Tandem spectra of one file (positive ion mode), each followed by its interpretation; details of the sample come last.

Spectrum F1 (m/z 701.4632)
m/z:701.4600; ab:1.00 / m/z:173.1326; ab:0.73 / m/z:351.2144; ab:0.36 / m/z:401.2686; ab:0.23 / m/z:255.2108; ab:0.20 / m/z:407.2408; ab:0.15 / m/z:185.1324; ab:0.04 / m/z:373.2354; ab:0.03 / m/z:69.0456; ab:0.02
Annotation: Unknown. RT = 485 s

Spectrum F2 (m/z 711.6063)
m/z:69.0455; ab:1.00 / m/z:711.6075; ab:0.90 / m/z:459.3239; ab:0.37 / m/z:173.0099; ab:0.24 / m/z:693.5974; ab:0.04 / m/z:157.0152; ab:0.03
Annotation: Unknown. RT = 485 s

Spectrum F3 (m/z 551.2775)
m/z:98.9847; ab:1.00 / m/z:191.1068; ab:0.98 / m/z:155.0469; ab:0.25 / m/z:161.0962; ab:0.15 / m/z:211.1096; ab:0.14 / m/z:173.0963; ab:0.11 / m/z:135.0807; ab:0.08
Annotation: Composition C29H44O8P+; not identified further. (p = 0.91). RT = 486 s.
Annotated peaks: 211.1096 C8H20O4P+ | 191.1068 C12H15O2+ | 173.0963 C12H13O+ | 161.0962 C11H13O+ | 155.0469 C4H12O4P+ | 135.0807 C9H11O+ | 98.9847 H4O4P+

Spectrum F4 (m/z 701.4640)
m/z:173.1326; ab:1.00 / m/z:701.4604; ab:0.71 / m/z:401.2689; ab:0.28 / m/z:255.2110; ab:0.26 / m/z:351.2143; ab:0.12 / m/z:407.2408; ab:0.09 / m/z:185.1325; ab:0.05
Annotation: Not annotated. RT = 486 s

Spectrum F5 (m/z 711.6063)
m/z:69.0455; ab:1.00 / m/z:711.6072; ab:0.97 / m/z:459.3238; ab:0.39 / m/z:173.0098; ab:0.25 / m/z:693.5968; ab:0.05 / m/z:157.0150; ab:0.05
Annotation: Not annotated. RT = 486 s

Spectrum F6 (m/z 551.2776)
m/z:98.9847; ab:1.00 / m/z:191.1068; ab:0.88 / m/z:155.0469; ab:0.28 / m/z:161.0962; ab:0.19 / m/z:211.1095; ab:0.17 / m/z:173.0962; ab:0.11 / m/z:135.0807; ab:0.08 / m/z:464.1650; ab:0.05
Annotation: Ion C29H44O8P+, likely [M+H]+ of C29H43O8P; structure open. (p = 0.91). RT = 487 s.
Candidates for C29H43O8P [M+H]+, with the chance of each: CCCCOP(=O)(OCCCC)OCC(O)COc1ccc(C(C)(C)c2ccc(OCC3CO3)cc2)cc1 (in silico) (20%) | something else (80%)
Annotated peaks: 211.1095 C8H20O4P+ | 191.1068 C12H15O2+ | 173.0962 C12H13O+ | 161.0962 C11H13O+ | 155.0469 C4H12O4P+ | 135.0807 C9H11O+ | 98.9847 H4O4P+

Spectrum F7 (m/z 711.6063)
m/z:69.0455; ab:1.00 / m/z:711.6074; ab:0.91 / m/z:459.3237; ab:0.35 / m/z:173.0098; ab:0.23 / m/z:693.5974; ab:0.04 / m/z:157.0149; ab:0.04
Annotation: Unassigned. RT = 488 s

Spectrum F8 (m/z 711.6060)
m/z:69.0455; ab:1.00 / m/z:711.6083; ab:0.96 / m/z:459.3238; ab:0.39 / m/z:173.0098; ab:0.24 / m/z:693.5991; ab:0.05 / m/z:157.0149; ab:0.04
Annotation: Not annotated. RT = 491 s

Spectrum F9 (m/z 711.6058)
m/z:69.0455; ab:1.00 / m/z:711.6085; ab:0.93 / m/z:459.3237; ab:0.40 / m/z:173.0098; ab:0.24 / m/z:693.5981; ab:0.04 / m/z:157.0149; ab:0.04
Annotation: Unassigned. RT = 493 s

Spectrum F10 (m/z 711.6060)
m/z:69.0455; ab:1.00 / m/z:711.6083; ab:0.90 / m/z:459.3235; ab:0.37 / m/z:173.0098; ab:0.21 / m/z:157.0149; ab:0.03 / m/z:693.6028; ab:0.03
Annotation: Unknown. RT = 494 s

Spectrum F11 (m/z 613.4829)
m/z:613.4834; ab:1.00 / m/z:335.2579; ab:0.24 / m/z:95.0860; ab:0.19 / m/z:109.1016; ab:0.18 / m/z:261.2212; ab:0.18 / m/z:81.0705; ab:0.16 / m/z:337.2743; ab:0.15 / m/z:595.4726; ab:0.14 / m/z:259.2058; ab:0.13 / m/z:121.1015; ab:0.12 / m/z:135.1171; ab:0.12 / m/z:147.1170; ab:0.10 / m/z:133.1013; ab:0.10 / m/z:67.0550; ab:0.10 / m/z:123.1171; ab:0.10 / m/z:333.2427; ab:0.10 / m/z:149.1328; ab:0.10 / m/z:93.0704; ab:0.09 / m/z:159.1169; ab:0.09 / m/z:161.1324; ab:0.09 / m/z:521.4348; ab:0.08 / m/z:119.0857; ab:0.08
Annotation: Composition C39H65O5+; not identified further. Class: Glycerolipids. (p = 1.00). RT = 496 s.
Annotated peaks: 613.4834 precursor | 595.4726 C39H63O4+ loss of H2O | 521.4348 C36H57O2+ loss of C3H8O3 | 337.2743 C21H37O3+ | 335.2579 C21H35O3+ | 333.2427 C21H33O3+ | 261.2212 C18H29O+ | 259.2058 C18H27O+ | 161.1324 C12H17+ | 159.1169 C12H15+ | 149.1328 C11H17+ | 147.1170 C11H15+ | 135.1171 C10H15+ | 133.1013 C10H13+ | 123.1171 C9H15+ | 121.1015 C9H13+ | 119.0857 C9H11+ | 109.1016 C8H13+ | 95.0860 C7H11+ | 93.0704 C7H9+ | 81.0705 C6H9+ | 67.0550 C5H7+

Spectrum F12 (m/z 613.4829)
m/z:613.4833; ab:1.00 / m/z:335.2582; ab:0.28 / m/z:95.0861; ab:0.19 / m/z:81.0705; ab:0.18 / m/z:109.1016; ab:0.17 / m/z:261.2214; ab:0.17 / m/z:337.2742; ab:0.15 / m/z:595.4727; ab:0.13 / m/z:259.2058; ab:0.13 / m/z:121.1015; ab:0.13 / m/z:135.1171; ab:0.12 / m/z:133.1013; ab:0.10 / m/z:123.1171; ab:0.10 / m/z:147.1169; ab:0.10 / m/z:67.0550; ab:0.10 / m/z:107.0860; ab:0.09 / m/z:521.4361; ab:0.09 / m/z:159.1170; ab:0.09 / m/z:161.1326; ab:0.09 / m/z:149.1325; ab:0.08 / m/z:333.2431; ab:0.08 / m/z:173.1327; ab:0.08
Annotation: Composition C39H65O5+; not identified further. Class: Glycerolipids. (p = 1.00). RT = 497 s.
Annotated peaks: 613.4833 precursor | 595.4727 C39H63O4+ loss of H2O | 521.4361 C36H57O2+ loss of C3H8O3 | 337.2742 C21H37O3+ | 335.2582 C21H35O3+ | 333.2431 C21H33O3+ | 261.2214 C18H29O+ | 259.2058 C18H27O+ | 173.1327 C13H17+ | 161.1326 C12H17+ | 159.1170 C12H15+ | 149.1325 C11H17+ | 147.1169 C11H15+ | 135.1171 C10H15+ | 133.1013 C10H13+ | 123.1171 C9H15+ | 121.1015 C9H13+ | 109.1016 C8H13+ | 107.0860 C8H11+ | 95.0861 C7H11+ | 81.0705 C6H9+ | 67.0550 C5H7+

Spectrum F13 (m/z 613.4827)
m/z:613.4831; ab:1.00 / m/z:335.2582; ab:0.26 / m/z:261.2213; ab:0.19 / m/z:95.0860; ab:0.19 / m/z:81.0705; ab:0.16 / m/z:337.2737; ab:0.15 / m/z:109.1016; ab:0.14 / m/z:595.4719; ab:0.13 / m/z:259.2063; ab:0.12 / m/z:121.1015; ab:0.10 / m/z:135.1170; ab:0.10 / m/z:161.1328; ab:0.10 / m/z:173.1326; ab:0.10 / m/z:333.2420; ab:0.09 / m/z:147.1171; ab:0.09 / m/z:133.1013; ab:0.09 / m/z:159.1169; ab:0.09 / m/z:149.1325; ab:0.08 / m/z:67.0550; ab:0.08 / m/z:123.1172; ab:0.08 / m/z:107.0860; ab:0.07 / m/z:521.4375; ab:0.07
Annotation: Composition C39H65O5+; not identified further. (p = 1.00). RT = 498 s.
Annotated peaks: 613.4831 precursor | 595.4719 C39H63O4+ loss of H2O | 521.4375 C36H57O2+ loss of C3H8O3 | 337.2737 C21H37O3+ | 335.2582 C21H35O3+ | 333.2420 C21H33O3+ | 261.2213 C18H29O+ | 259.2063 C18H27O+ | 173.1326 C13H17+ | 161.1328 C12H17+ | 159.1169 C12H15+ | 149.1325 C11H17+ | 147.1171 C11H15+ | 135.1170 C10H15+ | 133.1013 C10H13+ | 123.1172 C9H15+ | 121.1015 C9H13+ | 109.1016 C8H13+ | 107.0860 C8H11+ | 95.0860 C7H11+ | 81.0705 C6H9+ | 67.0550 C5H7+

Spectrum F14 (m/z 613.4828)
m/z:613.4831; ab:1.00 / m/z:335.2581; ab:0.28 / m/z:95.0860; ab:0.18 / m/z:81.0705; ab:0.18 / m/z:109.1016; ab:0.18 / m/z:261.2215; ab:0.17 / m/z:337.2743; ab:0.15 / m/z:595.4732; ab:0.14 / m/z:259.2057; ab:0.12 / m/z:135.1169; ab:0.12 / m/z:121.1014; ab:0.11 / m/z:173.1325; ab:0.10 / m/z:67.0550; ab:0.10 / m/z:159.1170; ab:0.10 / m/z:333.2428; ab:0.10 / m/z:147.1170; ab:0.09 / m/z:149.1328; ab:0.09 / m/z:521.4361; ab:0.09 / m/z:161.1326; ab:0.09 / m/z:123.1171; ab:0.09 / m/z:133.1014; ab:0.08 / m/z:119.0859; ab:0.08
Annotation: Composition C39H65O5+; not identified further. Class: Glycerolipids. (p = 1.00). RT = 499 s.
Annotated peaks: 613.4831 precursor | 595.4732 C39H63O4+ loss of H2O | 521.4361 C36H57O2+ loss of C3H8O3 | 337.2743 C21H37O3+ | 335.2581 C21H35O3+ | 333.2428 C21H33O3+ | 261.2215 C18H29O+ | 259.2057 C18H27O+ | 173.1325 C13H17+ | 161.1326 C12H17+ | 159.1170 C12H15+ | 149.1328 C11H17+ | 147.1170 C11H15+ | 135.1169 C10H15+ | 133.1014 C10H13+ | 123.1171 C9H15+ | 121.1014 C9H13+ | 119.0859 C9H11+ | 109.1016 C8H13+ | 95.0860 C7H11+ | 81.0705 C6H9+ | 67.0550 C5H7+

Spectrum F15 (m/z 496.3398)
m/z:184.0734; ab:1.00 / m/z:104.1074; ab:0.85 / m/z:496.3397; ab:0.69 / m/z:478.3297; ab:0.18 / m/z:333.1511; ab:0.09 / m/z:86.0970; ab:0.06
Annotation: lysophosphatidylcholine; LPC 16:0; C24H50NO7P; [M+H]+. Branching and the place of the chain on the backbone are not determined. RT = 500 s.
Annotated peaks: 496.3397 precursor | 478.3297 C24H49NO6P+ loss of H2O | 184.0734 C5H15NO4P+ | 104.1074 C5H14NO+ | 86.0970 C5H12N+

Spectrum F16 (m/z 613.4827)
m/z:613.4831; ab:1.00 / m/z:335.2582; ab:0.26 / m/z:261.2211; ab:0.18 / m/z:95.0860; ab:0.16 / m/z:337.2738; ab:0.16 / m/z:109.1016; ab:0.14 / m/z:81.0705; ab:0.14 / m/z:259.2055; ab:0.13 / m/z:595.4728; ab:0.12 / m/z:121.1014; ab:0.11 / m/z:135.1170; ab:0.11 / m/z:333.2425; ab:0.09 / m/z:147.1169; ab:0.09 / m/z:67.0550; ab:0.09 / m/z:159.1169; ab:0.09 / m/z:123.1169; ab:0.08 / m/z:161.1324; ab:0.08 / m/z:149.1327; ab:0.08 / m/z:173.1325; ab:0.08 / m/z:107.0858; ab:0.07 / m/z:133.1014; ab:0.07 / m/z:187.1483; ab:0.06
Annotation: Composition C39H65O5+; not identified further. (p = 1.00). RT = 501 s.
Annotated peaks: 613.4831 precursor | 595.4728 C39H63O4+ loss of H2O | 337.2738 C21H37O3+ | 335.2582 C21H35O3+ | 333.2425 C21H33O3+ | 261.2211 C18H29O+ | 259.2055 C18H27O+ | 187.1483 C14H19+ | 173.1325 C13H17+ | 161.1324 C12H17+ | 159.1169 C12H15+ | 149.1327 C11H17+ | 147.1169 C11H15+ | 135.1170 C10H15+ | 133.1014 C10H13+ | 123.1169 C9H15+ | 121.1014 C9H13+ | 109.1016 C8H13+ | 107.0858 C8H11+ | 95.0860 C7H11+ | 81.0705 C6H9+ | 67.0550 C5H7+

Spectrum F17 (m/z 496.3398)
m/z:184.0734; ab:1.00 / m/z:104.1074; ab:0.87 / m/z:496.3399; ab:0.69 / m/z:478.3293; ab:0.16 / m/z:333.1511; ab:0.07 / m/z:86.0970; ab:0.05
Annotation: Fragments are those of a lysophosphatidylcholine. Mass fits LPC 16:0, C24H50NO7P, as [M+H]+. RT = 501 s.
Annotated peaks: 496.3399 precursor | 478.3293 C24H49NO6P+ loss of H2O | 184.0734 C5H15NO4P+ | 104.1074 C5H14NO+ | 86.0970 C5H12N+

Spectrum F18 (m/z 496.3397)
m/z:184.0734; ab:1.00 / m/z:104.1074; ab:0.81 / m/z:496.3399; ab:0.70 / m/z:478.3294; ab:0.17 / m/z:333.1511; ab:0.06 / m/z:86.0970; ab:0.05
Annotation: Level 3: LPC 16:0 | C24H50NO7P | [M+H]+. Branching and the place of the chain on the backbone are not determined. RT = 502 s.
Annotated peaks: 496.3399 precursor | 478.3294 C24H49NO6P+ loss of H2O | 184.0734 C5H15NO4P+ | 104.1074 C5H14NO+ | 86.0970 C5H12N+

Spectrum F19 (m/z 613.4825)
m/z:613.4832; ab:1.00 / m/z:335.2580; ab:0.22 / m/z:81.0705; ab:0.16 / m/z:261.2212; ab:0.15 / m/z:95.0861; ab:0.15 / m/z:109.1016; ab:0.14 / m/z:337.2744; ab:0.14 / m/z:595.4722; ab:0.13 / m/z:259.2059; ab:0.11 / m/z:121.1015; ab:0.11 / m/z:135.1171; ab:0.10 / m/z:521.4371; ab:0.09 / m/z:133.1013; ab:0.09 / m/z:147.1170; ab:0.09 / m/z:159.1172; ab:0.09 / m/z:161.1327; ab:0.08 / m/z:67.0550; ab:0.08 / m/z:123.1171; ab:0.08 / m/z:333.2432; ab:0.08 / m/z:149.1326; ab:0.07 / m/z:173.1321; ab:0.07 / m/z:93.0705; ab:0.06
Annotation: Composition C39H65O5+; not identified further. (p = 1.00). RT = 503 s.
Annotated peaks: 613.4832 precursor | 595.4722 C39H63O4+ loss of H2O | 521.4371 C36H57O2+ loss of C3H8O3 | 337.2744 C21H37O3+ | 335.2580 C21H35O3+ | 333.2432 C21H33O3+ | 261.2212 C18H29O+ | 259.2059 C18H27O+ | 173.1321 C13H17+ | 161.1327 C12H17+ | 159.1172 C12H15+ | 149.1326 C11H17+ | 147.1170 C11H15+ | 135.1171 C10H15+ | 133.1013 C10H13+ | 123.1171 C9H15+ | 121.1015 C9H13+ | 109.1016 C8H13+ | 95.0861 C7H11+ | 93.0705 C7H9+ | 81.0705 C6H9+ | 67.0550 C5H7+

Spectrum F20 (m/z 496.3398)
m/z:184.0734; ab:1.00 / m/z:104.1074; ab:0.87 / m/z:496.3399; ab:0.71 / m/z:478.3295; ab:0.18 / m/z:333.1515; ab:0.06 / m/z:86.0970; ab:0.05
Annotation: LPC 16:0, C24H50NO7P, [M+H]+; lysophosphatidylcholine by its class-specific fragments. Branching and the place of the chain on the backbone are not determined. RT = 503 s.
Annotated peaks: 496.3399 precursor | 478.3295 C24H49NO6P+ loss of H2O | 184.0734 C5H15NO4P+ | 104.1074 C5H14NO+ | 86.0970 C5H12N+

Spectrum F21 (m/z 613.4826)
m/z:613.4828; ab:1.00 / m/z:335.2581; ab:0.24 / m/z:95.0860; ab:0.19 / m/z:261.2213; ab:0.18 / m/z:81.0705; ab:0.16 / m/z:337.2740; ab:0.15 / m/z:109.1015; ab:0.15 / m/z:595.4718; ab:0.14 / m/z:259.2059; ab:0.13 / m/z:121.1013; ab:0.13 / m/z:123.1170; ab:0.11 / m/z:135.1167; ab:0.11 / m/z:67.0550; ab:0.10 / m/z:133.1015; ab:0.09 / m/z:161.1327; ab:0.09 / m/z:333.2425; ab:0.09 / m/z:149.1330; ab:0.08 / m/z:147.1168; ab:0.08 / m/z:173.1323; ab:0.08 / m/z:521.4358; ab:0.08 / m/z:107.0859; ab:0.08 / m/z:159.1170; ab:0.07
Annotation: Composition C39H65O5+; not identified further. Class: Glycerolipids. (p = 1.00). RT = 504 s.
Annotated peaks: 613.4828 precursor | 595.4718 C39H63O4+ loss of H2O | 521.4358 C36H57O2+ loss of C3H8O3 | 337.2740 C21H37O3+ | 335.2581 C21H35O3+ | 333.2425 C21H33O3+ | 261.2213 C18H29O+ | 259.2059 C18H27O+ | 173.1323 C13H17+ | 161.1327 C12H17+ | 159.1170 C12H15+ | 149.1330 C11H17+ | 147.1168 C11H15+ | 135.1167 C10H15+ | 133.1015 C10H13+ | 123.1170 C9H15+ | 121.1013 C9H13+ | 109.1015 C8H13+ | 107.0859 C8H11+ | 95.0860 C7H11+ | 81.0705 C6H9+ | 67.0550 C5H7+

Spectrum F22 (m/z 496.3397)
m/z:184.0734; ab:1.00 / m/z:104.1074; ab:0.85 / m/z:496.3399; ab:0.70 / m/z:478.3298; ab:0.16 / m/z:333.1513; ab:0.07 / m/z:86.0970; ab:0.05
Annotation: Level 3: LPC 16:0 | C24H50NO7P | [M+H]+. RT = 504 s.
Annotated peaks: 496.3399 precursor | 478.3298 C24H49NO6P+ loss of H2O | 184.0734 C5H15NO4P+ | 104.1074 C5H14NO+ | 86.0970 C5H12N+

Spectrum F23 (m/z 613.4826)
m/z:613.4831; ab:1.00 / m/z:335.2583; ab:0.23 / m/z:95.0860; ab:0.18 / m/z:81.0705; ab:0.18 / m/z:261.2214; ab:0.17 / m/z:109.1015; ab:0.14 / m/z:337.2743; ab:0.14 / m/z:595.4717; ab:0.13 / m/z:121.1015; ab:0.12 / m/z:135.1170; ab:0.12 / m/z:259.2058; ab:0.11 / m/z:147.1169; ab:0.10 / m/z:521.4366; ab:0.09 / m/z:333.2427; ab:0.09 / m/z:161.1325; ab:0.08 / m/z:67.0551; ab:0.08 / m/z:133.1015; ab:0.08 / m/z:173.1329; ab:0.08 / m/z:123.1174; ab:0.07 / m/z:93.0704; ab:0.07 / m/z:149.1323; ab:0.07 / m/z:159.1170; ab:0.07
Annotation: Composition C39H65O5+; not identified further. Class: Glycerolipids. (p = 1.00). RT = 505 s.
Annotated peaks: 613.4831 precursor | 595.4717 C39H63O4+ loss of H2O | 521.4366 C36H57O2+ loss of C3H8O3 | 337.2743 C21H37O3+ | 335.2583 C21H35O3+ | 333.2427 C21H33O3+ | 261.2214 C18H29O+ | 259.2058 C18H27O+ | 173.1329 C13H17+ | 161.1325 C12H17+ | 159.1170 C12H15+ | 149.1323 C11H17+ | 147.1169 C11H15+ | 135.1170 C10H15+ | 133.1015 C10H13+ | 123.1174 C9H15+ | 121.1015 C9H13+ | 109.1015 C8H13+ | 95.0860 C7H11+ | 93.0704 C7H9+ | 81.0705 C6H9+ | 67.0551 C5H7+

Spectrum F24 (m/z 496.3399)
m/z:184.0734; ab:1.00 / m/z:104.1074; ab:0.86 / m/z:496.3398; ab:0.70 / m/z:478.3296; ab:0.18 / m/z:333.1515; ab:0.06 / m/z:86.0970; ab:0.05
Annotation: lysophosphatidylcholine; LPC 16:0; C24H50NO7P; [M+H]+. RT = 505 s.
Annotated peaks: 496.3398 precursor | 478.3296 C24H49NO6P+ loss of H2O | 184.0734 C5H15NO4P+ | 104.1074 C5H14NO+ | 86.0970 C5H12N+

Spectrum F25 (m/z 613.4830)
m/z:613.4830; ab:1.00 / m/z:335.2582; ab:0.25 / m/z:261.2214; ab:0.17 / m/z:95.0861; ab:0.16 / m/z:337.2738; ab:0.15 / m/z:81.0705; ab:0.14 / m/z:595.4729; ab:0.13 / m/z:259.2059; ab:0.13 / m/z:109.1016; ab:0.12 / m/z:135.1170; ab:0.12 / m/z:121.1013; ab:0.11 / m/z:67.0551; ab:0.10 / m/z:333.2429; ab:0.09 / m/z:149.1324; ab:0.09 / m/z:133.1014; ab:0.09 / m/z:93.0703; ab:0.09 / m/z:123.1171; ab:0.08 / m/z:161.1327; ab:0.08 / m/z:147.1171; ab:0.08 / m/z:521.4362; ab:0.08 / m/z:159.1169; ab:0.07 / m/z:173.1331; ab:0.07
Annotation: Composition C39H65O5+; not identified further. Class: Glycerolipids. (p = 1.00). RT = 506 s.
Annotated peaks: 613.4830 precursor | 595.4729 C39H63O4+ loss of H2O | 521.4362 C36H57O2+ loss of C3H8O3 | 337.2738 C21H37O3+ | 335.2582 C21H35O3+ | 333.2429 C21H33O3+ | 261.2214 C18H29O+ | 259.2059 C18H27O+ | 173.1331 C13H17+ | 161.1327 C12H17+ | 159.1169 C12H15+ | 149.1324 C11H17+ | 147.1171 C11H15+ | 135.1170 C10H15+ | 133.1014 C10H13+ | 123.1171 C9H15+ | 121.1013 C9H13+ | 109.1016 C8H13+ | 95.0861 C7H11+ | 93.0703 C7H9+ | 81.0705 C6H9+ | 67.0551 C5H7+

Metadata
Species: Anemone
Acquired on: Orbitrap Fusion
Sample: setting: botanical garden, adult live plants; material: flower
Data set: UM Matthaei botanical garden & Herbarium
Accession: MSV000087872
